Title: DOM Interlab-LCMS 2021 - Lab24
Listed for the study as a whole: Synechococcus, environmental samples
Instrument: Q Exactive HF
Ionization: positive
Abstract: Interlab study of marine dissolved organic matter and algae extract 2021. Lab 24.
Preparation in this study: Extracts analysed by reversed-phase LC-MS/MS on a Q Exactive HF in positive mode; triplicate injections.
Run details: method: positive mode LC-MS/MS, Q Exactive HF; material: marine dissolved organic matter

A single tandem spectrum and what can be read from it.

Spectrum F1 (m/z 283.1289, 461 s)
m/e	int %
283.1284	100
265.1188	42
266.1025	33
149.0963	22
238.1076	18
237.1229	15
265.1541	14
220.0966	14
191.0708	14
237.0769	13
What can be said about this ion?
Ion C13H19N2O5+, likely [M+H]+ of C13H18N2O5; structure open. Confidence 0.71.
Annotated peaks: m/z 149.0963 C10H13O+; m/z 191.0708 C11H11O3+; m/z 220.0966 C12H14NO3+; m/z 237.0769 C12H13O5+; m/z 237.1229 C12H17N2O3+; m/z 238.1076 C12H16NO4+; m/z 265.1188 C13H17N2O4+; m/z 266.1025 C13H16NO5+; m/z 283.1284 precursor
